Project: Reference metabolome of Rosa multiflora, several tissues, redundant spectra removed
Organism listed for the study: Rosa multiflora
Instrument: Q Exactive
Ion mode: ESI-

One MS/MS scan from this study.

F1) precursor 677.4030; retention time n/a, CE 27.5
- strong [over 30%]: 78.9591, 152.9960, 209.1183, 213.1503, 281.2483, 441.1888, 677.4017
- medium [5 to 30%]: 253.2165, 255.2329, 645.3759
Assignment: Unassigned.
